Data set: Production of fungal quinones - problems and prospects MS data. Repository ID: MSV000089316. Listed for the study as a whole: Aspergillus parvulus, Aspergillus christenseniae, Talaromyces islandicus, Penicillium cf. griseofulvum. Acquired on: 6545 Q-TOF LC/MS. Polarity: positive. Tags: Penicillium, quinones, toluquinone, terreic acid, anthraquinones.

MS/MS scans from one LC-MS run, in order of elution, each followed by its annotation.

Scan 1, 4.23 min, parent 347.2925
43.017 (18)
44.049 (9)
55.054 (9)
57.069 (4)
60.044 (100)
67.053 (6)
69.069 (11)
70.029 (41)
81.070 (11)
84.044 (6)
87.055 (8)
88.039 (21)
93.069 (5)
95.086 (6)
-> Likely formula C18H38N2O4 ([M+H]+, ion C18H39N2O4+).
Peak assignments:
  95.086 C7H11+
  93.069 C7H9+
  88.039 C3H6NO2+
  87.055 C3H7N2O+
  84.044 C4H6NO+
  81.070 C6H9+
  70.029 C3H4NO+
  69.069 C5H9+
  67.053 C5H7+
  60.044 C2H6NO+
  55.054 C4H7+
  44.049 C2H6N+
  43.017 C2H3O+

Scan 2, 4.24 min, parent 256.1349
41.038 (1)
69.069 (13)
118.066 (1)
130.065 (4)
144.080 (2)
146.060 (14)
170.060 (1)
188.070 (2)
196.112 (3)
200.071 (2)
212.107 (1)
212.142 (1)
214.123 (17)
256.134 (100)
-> The ion is C16H18NO2+. Likely class: Indoles and derivatives.
Peak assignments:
  256.134 C16H18NO2+ precursor
  214.123 C14H16NO+ (C2H2O lost)
  212.142 C15H18N+ (CO2 lost)
  200.071 C12H10NO2+ (C4H8 lost)
  196.112 C14H14N+ (C2H4O2 lost)
  188.070 C11H10NO2+ (C5H8 lost)
  170.060 C11H8NO+ (C5H10O lost)
  146.060 C9H8NO+
  144.080 C10H10N+
  130.065 C9H8N+
  69.069 C5H9+
  41.038 C3H5+

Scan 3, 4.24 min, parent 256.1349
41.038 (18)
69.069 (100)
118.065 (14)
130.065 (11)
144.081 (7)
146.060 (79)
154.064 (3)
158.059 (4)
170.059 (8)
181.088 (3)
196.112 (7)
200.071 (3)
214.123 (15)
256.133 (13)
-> The ion is C16H18NO2+. Likely class: Indoles and derivatives.
Peak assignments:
  256.133 C16H18NO2+ precursor
  214.123 C14H16NO+ (C2H2O lost)
  196.112 C14H14N+ (C2H4O2 lost)
  170.059 C11H8NO+ (C5H10O lost)
  158.059 C10H8NO+ (C6H10O lost)
  146.060 C9H8NO+
  144.081 C10H10N+
  130.065 C9H8N+
  118.065 C8H8N+
  69.069 C5H9+
  41.038 C3H5+

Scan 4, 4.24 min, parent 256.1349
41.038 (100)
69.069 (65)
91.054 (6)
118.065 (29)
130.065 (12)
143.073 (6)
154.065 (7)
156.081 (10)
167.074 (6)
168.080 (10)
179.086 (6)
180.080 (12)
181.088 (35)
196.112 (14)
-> The ion is C16H18NO2+.
Peak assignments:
  196.112 C14H14N+ (C2H4O2 lost)
  181.088 C13H11N+•
  180.080 C13H10N+ (C3H8O2 lost)
  168.080 C12H10N+ (C4H8O2 lost)
  156.081 C11H10N+
  154.065 C11H8N+
  130.065 C9H8N+
  118.065 C8H8N+
  91.054 C7H7+
  69.069 C5H9+
  41.038 C3H5+

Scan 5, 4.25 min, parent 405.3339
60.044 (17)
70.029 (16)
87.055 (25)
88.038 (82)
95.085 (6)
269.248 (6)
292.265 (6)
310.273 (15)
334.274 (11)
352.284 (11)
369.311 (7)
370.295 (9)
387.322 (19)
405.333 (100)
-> Best formula C21H44N2O5 as [M+H]+; not identified further.
Peak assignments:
  405.333 C21H45N2O5+ precursor
  387.322 C21H43N2O4+ (H2O lost)
  370.295 C21H40NO4+ (H2O + NH3 lost)
  369.311 C21H41N2O3+ (2 H2O lost)
  352.284 C21H38NO3+ (2 H2O + NH3 lost)
  334.274 C21H36NO2+ (H9NO3 lost)
  310.273 C19H36NO2+ (C2H9NO3 lost)
  269.248 C17H33O2+
  95.085 C7H11+
  88.038 C3H6NO2+
  87.055 C3H7N2O+
  70.029 C3H4NO+
  60.044 C2H6NO+

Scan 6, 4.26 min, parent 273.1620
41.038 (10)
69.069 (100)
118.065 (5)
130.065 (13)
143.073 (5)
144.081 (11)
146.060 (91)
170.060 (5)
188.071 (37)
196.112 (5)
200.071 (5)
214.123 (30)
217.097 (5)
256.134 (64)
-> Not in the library, but it fragments like *NC(Cc1c[nH]c2ccccc12)C(=O)O with * = one 8:1 alkyl chain offset by -42.0470 = -C3H6. So [M+H]+ of C16H20N2O2. Treat the relationship as a lead only.
Peak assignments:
  256.134 C16H18NO2+ (NH3 lost)
  214.123 C14H16NO+ (C2H5NO lost)
  200.071 C12H10NO2+ (C4H11N lost)
  196.112 C14H14N+ (C2H7NO2 lost)
  188.071 C11H10NO2+ (C5H11N lost)
  170.060 C11H8NO+
  146.060 C9H8NO+
  144.081 C10H10N+
  130.065 C9H8N+
  118.065 C8H8N+
  69.069 C5H9+

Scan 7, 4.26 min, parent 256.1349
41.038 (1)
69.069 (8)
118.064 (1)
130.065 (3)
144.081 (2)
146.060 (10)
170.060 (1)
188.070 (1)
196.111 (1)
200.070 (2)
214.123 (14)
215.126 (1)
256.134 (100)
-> The ion is C16H18NO2+. Likely class: Indoles and derivatives.
Peak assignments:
  256.134 C16H18NO2+ precursor
  214.123 C14H16NO+ (C2H2O lost)
  200.070 C12H10NO2+ (C4H8 lost)
  196.111 C14H14N+ (C2H4O2 lost)
  188.070 C11H10NO2+ (C5H8 lost)
  170.060 C11H8NO+ (C5H10O lost)
  146.060 C9H8NO+
  130.065 C9H8N+
  118.064 C8H8N+
  69.069 C5H9+

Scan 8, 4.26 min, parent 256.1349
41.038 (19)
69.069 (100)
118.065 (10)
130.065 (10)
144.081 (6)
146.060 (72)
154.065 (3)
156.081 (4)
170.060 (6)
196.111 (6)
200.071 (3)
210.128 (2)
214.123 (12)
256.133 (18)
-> The ion is C16H18NO2+. Likely class: Indoles and derivatives.
Peak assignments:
  256.133 C16H18NO2+ precursor
  214.123 C14H16NO+ (C2H2O lost)
  196.111 C14H14N+ (C2H4O2 lost)
  170.060 C11H8NO+ (C5H10O lost)
  146.060 C9H8NO+
  144.081 C10H10N+
  130.065 C9H8N+
  118.065 C8H8N+
  69.069 C5H9+
  41.038 C3H5+

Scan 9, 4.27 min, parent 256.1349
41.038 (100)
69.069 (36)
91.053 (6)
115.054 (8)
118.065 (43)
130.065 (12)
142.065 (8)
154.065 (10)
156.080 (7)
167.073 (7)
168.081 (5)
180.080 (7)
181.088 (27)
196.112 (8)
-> The ion is C16H18NO2+.
Peak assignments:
  196.112 C14H14N+ (C2H4O2 lost)
  181.088 C13H11N+•
  180.080 C13H10N+ (C3H8O2 lost)
  168.081 C12H10N+ (C4H8O2 lost)
  156.080 C11H10N+
  154.065 C11H8N+
  142.065 C10H8N+
  130.065 C9H8N+
  118.065 C8H8N+
  115.054 C9H7+
  91.053 C7H7+
  69.069 C5H9+
  41.038 C3H5+

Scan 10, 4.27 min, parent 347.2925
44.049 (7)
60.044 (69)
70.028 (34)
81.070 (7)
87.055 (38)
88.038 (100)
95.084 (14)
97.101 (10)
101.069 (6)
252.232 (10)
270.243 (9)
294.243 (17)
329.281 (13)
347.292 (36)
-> Likely formula C18H38N2O4 ([M+H]+, ion C18H39N2O4+).
Peak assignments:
  347.292 C18H39N2O4+ precursor
  329.281 C18H37N2O3+ (H2O lost)
  294.243 C18H32NO2+ (2 H2O + NH3 lost)
  270.243 C16H32NO2+ (C2H7NO2 lost)
  252.232 C16H30NO+ (C2H9NO3 lost)
  97.101 C7H13+
  88.038 C3H6NO2+
  87.055 C3H7N2O+
  81.070 C6H9+
  70.028 C3H4NO+
  60.044 C2H6NO+
  44.049 C2H6N+

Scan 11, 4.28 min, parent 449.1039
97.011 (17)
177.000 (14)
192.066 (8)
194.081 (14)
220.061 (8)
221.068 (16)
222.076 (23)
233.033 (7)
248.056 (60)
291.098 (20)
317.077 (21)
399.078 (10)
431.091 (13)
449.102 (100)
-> Likely formula C20H20N2O8S ([M+H]+, ion C20H21N2O8S+).
Peak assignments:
  449.102 C20H21N2O8S+ precursor
  431.091 C20H19N2O7S+ (H2O lost)
  317.077 C15H13N2O6+
  291.098 C14H15N2O5+
  248.056 C12H10NO5+
  222.076 C11H12NO4+
  221.068 C11H11NO4+•
  220.061 C11H10NO4+
  194.081 C10H12NO3+
  177.000 C9H5O2S+
  97.011 C5H5S+
Possible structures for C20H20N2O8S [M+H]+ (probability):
  Aspergillazine A, COc1ccc2cc(NC(=O)C34CC5(O)C(C=CC(O)C5ON3)S4)c(=O)oc2c1OC, p=0.28
  COc1ccc2cc(NC(=O)C3=NOC4C(O)C=CC(S)C4(O)C3)c(=O)oc2c1OC, p=0.09
  Penispirozine A, COc1ccc(C=C2NC(=O)C34CC5(O)C(C=CC(O)C5ON3C2=O)S4)c(O)c1OC, p=0.06
  not listed, p=0.57

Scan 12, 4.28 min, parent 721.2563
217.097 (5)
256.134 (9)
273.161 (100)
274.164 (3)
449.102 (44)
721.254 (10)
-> Unknown.

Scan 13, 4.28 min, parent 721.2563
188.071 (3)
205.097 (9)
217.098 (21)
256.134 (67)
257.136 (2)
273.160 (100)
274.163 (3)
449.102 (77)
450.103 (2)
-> Unknown.

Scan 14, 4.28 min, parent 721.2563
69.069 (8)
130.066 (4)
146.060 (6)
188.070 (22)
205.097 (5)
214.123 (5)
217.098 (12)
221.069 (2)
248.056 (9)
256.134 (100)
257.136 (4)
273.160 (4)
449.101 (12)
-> No annotation.

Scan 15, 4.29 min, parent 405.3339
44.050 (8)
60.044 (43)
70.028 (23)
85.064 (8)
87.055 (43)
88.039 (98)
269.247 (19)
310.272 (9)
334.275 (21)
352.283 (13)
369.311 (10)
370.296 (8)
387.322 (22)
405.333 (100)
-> C21H45N2O5+ fits the precursor and fragments; [M+H]+ of C21H44N2O5. Structure not assigned.
Peak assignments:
  405.333 C21H45N2O5+ precursor
  387.322 C21H43N2O4+ (H2O lost)
  370.296 C21H40NO4+ (H2O + NH3 lost)
  369.311 C21H41N2O3+ (2 H2O lost)
  352.283 C21H38NO3+ (2 H2O + NH3 lost)
  334.275 C21H36NO2+ (H9NO3 lost)
  310.272 C19H36NO2+ (C2H9NO3 lost)
  269.247 C17H33O2+
  88.039 C3H6NO2+
  87.055 C3H7N2O+
  85.064 C5H9O+
  70.028 C3H4NO+
  60.044 C2H6NO+
  44.050 C2H6N+

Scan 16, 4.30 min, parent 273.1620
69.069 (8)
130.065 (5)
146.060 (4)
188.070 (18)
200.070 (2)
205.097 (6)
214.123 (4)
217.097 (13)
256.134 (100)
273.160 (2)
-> Level 3: related to the [M+H]+ ion of Tryptophan butyl ester, CCCCOC(=O)C(N)Cc1c[nH]c2ccccc12, with +C (+12.0000 Da). That gives C16H20N2O2 ([M+H]+). The formula is firmer than the structure. May be an in-source fragment of 12.
Peak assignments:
  273.160 C16H21N2O2+ precursor
  256.134 C16H18NO2+ (NH3 lost)
  214.123 C14H16NO+ (C2H5NO lost)
  200.070 C12H10NO2+ (C4H11N lost)
  188.070 C11H10NO2+ (C5H11N lost)
  146.060 C9H8NO+
  130.065 C9H8N+
  69.069 C5H9+

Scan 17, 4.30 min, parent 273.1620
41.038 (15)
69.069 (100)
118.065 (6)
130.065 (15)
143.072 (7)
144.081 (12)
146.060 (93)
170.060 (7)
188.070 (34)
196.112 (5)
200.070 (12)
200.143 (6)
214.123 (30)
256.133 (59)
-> The ion is C16H21N2O2+. Likely class: Indoles and derivatives.
Peak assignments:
  256.133 C16H18NO2+ (NH3 lost)
  214.123 C14H16NO+ (C2H5NO lost)
  200.143 C14H18N+ (C2H3NO2 lost)
  200.070 C12H10NO2+ (C4H11N lost)
  196.112 C14H14N+ (C2H7NO2 lost)
  188.070 C11H10NO2+ (C5H11N lost)
  170.060 C11H8NO+
  146.060 C9H8NO+
  144.081 C10H10N+
  130.065 C9H8N+
  118.065 C8H8N+
  69.069 C5H9+
  41.038 C3H5+

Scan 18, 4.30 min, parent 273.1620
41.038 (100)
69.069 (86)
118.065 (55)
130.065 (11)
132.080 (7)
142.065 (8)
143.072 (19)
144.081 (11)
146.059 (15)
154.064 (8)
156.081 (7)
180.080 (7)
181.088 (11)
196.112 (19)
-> The ion is C16H21N2O2+.
Peak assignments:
  196.112 C14H14N+ (C2H7NO2 lost)
  181.088 C13H11N+•
  180.080 C13H10N+ (C3H11NO2 lost)
  156.081 C11H10N+
  154.064 C11H8N+
  146.059 C9H8NO+
  144.081 C10H10N+
  143.072 C10H9N+•
  142.065 C10H8N+
  132.080 C9H10N+
  130.065 C9H8N+
  118.065 C8H8N+
  69.069 C5H9+
  41.038 C3H5+
Possible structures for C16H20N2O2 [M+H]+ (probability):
  2-amino-3-[1-(3-methylbut-2-enyl)indol-3-yl]propanoic acid, CC(C)=CCn1cc(CC(N)C(=O)O)c2ccccc21, p=0.04
  R-n-dmat, C=CC(C)(C)n1cc(CC(N)C(=O)O)c2ccccc21, p=0.04
  CC(C)=CCc1cccc2[nH]cc(CC(N)C(=O)O)c12, p=0.04
  not listed, p=0.88

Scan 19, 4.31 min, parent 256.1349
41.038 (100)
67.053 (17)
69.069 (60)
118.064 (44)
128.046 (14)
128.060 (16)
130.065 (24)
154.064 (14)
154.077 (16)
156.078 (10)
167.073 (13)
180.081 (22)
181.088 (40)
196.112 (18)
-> The ion is C16H18NO2+.
Peak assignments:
  196.112 C14H14N+ (C2H4O2 lost)
  181.088 C13H11N+•
  180.081 C13H10N+ (C3H8O2 lost)
  167.073 C12H9N+•
  154.077 C12H10+•
  154.064 C11H8N+
  130.065 C9H8N+
  118.064 C8H8N+
  69.069 C5H9+
  41.038 C3H5+

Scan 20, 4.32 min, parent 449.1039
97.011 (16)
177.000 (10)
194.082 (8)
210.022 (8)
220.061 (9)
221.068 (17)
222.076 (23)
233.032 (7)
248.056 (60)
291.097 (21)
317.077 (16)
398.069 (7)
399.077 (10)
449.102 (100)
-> Likely formula C20H20N2O8S ([M+H]+, ion C20H21N2O8S+).
Peak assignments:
  449.102 C20H21N2O8S+ precursor
  317.077 C15H13N2O6+
  291.097 C14H15N2O5+
  248.056 C12H10NO5+
  233.032 C5H13O8S+
  222.076 C11H12NO4+
  221.068 C11H11NO4+•
  220.061 C11H10NO4+
  210.022 C9H8NO3S+
  194.082 C10H12NO3+
  177.000 C9H5O2S+
  97.011 C5H5S+
Possible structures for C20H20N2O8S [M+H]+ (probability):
  Aspergillazine A, COc1ccc2cc(NC(=O)C34CC5(O)C(C=CC(O)C5ON3)S4)c(=O)oc2c1OC, p=0.28
  COc1ccc2cc(NC(=O)C3=NOC4C(O)C=CC(S)C4(O)C3)c(=O)oc2c1OC, p=0.09
  Penispirozine A, COc1ccc(C=C2NC(=O)C34CC5(O)C(C=CC(O)C5ON3C2=O)S4)c(O)c1OC, p=0.06
  not listed, p=0.57

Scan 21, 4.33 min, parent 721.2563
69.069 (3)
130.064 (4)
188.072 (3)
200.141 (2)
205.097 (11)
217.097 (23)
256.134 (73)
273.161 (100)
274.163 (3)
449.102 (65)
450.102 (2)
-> Not annotated.

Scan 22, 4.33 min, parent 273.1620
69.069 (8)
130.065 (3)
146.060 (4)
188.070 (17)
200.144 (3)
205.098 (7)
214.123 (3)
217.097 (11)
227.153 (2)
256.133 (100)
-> The ion is C16H21N2O2+. Likely class: Indoles and derivatives.
Peak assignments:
  256.133 C16H18NO2+ (NH3 lost)
  217.097 C12H13N2O2+ (C4H8 lost)
  205.098 C11H13N2O2+ (C5H8 lost)
  188.070 C11H10NO2+ (C5H11N lost)
  146.060 C9H8NO+
  69.069 C5H9+

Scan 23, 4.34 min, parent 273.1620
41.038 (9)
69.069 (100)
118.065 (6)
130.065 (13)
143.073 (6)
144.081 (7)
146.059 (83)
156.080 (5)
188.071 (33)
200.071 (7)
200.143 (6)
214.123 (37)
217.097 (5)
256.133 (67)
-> The ion is C16H21N2O2+. Likely class: Indoles and derivatives.
Peak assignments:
  256.133 C16H18NO2+ (NH3 lost)
  217.097 C12H13N2O2+ (C4H8 lost)
  214.123 C14H16NO+ (C2H5NO lost)
  200.143 C14H18N+ (C2H3NO2 lost)
  200.071 C12H10NO2+ (C4H11N lost)
  188.071 C11H10NO2+ (C5H11N lost)
  156.080 C11H10N+
  146.059 C9H8NO+
  144.081 C10H10N+
  130.065 C9H8N+
  118.065 C8H8N+
  69.069 C5H9+
  41.038 C3H5+

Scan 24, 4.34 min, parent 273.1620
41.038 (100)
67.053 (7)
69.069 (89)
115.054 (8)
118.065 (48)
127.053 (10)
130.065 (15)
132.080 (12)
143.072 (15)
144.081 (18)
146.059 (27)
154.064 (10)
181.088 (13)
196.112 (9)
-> The ion is C16H21N2O2+.
Peak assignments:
  196.112 C14H14N+ (C2H7NO2 lost)
  181.088 C13H11N+•
  154.064 C11H8N+
  146.059 C9H8NO+
  144.081 C10H10N+
  143.072 C10H9N+•
  132.080 C9H10N+
  130.065 C9H8N+
  127.053 C10H7+
  118.065 C8H8N+
  115.054 C9H7+
  69.069 C5H9+
  67.053 C5H7+
  41.038 C3H5+
Possible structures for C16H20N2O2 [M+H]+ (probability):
  2-amino-3-[1-(3-methylbut-2-enyl)indol-3-yl]propanoic acid, CC(C)=CCn1cc(CC(N)C(=O)O)c2ccccc21, p=0.04
  R-n-dmat, C=CC(C)(C)n1cc(CC(N)C(=O)O)c2ccccc21, p=0.04
  CC(C)=CCc1cccc2[nH]cc(CC(N)C(=O)O)c12, p=0.04
  not listed, p=0.88

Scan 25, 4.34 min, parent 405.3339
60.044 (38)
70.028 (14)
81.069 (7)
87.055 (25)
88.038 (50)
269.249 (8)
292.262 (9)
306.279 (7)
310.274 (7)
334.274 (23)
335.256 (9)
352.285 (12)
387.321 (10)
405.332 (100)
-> Level 4: C21H44N2O5 | [M+H]+.
Peak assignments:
  405.332 C21H45N2O5+ precursor
  387.321 C21H43N2O4+ (H2O lost)
  352.285 C21H38NO3+ (2 H2O + NH3 lost)
  334.274 C21H36NO2+ (H9NO3 lost)
  310.274 C19H36NO2+ (C2H9NO3 lost)
  306.279 C20H36NO+ (CH9NO4 lost)
  292.262 C19H34NO+
  88.038 C3H6NO2+
  87.055 C3H7N2O+
  81.069 C6H9+
  70.028 C3H4NO+
  60.044 C2H6NO+

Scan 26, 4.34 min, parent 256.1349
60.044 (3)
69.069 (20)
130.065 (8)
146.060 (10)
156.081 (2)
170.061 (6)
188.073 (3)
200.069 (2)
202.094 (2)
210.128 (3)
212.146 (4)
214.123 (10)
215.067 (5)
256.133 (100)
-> The ion is C16H18NO2+.
Peak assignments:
  256.133 C16H18NO2+ precursor
  214.123 C14H16NO+ (C2H2O lost)
  210.128 C15H16N+ (CH2O2 lost)
  200.069 C12H10NO2+ (C4H8 lost)
  146.060 C9H8NO+
  130.065 C9H8N+
  69.069 C5H9+
  60.044 C2H6NO+

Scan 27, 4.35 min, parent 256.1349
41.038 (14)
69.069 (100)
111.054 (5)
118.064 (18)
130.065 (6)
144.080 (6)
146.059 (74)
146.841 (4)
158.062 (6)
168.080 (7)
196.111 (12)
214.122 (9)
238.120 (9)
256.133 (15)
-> The ion is C16H18NO2+. Likely class: Indoles and derivatives.
Peak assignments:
  256.133 C16H18NO2+ precursor
  214.122 C14H16NO+ (C2H2O lost)
  196.111 C14H14N+ (C2H4O2 lost)
  168.080 C12H10N+ (C4H8O2 lost)
  146.059 C9H8NO+
  144.080 C10H10N+
  130.065 C9H8N+
  118.064 C8H8N+
  69.069 C5H9+
  41.038 C3H5+

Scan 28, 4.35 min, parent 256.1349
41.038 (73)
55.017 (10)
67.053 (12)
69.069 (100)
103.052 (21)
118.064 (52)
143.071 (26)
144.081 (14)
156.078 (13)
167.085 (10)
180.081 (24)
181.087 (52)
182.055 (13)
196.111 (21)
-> Likely formula C16H17NO2 ([M+H]+, ion C16H18NO2+).
Peak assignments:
  196.111 C14H14N+ (C2H4O2 lost)
  181.087 C13H11N+•
  180.081 C13H10N+ (C3H8O2 lost)
  167.085 C13H11+ (C3H7NO2 lost)
  144.081 C10H10N+
  69.069 C5H9+
  55.017 C3H3O+
  41.038 C3H5+

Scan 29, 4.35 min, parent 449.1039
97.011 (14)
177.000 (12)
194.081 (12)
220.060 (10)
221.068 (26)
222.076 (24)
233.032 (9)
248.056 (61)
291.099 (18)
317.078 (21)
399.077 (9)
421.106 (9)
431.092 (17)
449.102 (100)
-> Likely formula C20H20N2O8S ([M+H]+, ion C20H21N2O8S+).
Peak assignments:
  449.102 C20H21N2O8S+ precursor
  421.106 C19H21N2O7S+ (CO lost)
  248.056 C12H10NO5+
  233.032 C5H13O8S+
  222.076 C11H12NO4+
  221.068 C11H11NO4+•
  220.060 C11H10NO4+
  194.081 C10H12NO3+
  177.000 C9H5O2S+
  97.011 C5H5S+
Possible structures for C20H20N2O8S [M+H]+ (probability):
  Aspergillazine A, COc1ccc2cc(NC(=O)C34CC5(O)C(C=CC(O)C5ON3)S4)c(=O)oc2c1OC, p=0.28
  COc1ccc2cc(NC(=O)C3=NOC4C(O)C=CC(S)C4(O)C3)c(=O)oc2c1OC, p=0.09
  Penispirozine A, COc1ccc(C=C2NC(=O)C34CC5(O)C(C=CC(O)C5ON3C2=O)S4)c(O)c1OC, p=0.06
  not listed, p=0.57

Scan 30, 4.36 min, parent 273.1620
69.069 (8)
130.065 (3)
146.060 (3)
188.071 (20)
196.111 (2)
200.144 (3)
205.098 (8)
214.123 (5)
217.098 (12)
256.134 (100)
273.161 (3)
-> The ion is C16H21N2O2+. Likely class: Indoles and derivatives.
Peak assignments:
  273.161 C16H21N2O2+ precursor
  256.134 C16H18NO2+ (NH3 lost)
  217.098 C12H13N2O2+ (C4H8 lost)
  214.123 C14H16NO+ (C2H5NO lost)
  205.098 C11H13N2O2+ (C5H8 lost)
  188.071 C11H10NO2+ (C5H11N lost)
  69.069 C5H9+

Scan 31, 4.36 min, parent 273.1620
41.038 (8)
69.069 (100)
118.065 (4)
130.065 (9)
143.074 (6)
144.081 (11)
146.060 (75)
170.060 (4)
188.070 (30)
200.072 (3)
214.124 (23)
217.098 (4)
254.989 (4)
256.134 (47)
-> The ion is C16H21N2O2+. Likely class: Indoles and derivatives.
Peak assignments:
  256.134 C16H18NO2+ (NH3 lost)
  188.070 C11H10NO2+ (C5H11N lost)
  146.060 C9H8NO+
  144.081 C10H10N+
  130.065 C9H8N+
  69.069 C5H9+
  41.038 C3H5+

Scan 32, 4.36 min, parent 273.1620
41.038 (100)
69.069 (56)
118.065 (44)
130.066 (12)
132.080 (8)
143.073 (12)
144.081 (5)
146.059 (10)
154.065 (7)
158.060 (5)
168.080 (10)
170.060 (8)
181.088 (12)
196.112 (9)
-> The ion is C16H21N2O2+.
Peak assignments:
  196.112 C14H14N+ (C2H7NO2 lost)
  181.088 C13H11N+•
  170.060 C11H8NO+
  168.080 C12H10N+
  158.060 C10H8NO+
  154.065 C11H8N+
  146.059 C9H8NO+
  144.081 C10H10N+
  143.073 C10H9N+•
  132.080 C9H10N+
  130.066 C9H8N+
  118.065 C8H8N+
  69.069 C5H9+
  41.038 C3H5+
Possible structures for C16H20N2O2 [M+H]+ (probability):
  2-amino-3-[1-(3-methylbut-2-enyl)indol-3-yl]propanoic acid, CC(C)=CCn1cc(CC(N)C(=O)O)c2ccccc21, p=0.04
  R-n-dmat, C=CC(C)(C)n1cc(CC(N)C(=O)O)c2ccccc21, p=0.04
  CC(C)=CCc1cccc2[nH]cc(CC(N)C(=O)O)c12, p=0.04
  not listed, p=0.88

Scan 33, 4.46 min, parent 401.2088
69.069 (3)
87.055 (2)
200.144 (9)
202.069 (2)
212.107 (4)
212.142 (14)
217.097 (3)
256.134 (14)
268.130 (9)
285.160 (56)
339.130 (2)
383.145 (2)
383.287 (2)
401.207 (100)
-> Tentative composition C22H29N2O5+.
Peak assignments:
  401.207 C22H29N2O5+ precursor
  285.160 C17H21N2O2+
  268.130 C14H20O5+•
  256.134 C16H18NO2+
  217.097 C12H13N2O2+
  212.142 C15H18N+
  212.107 C14H14NO+
  202.069 C8H12NO5+
  200.144 C14H18N+
  69.069 C5H9+
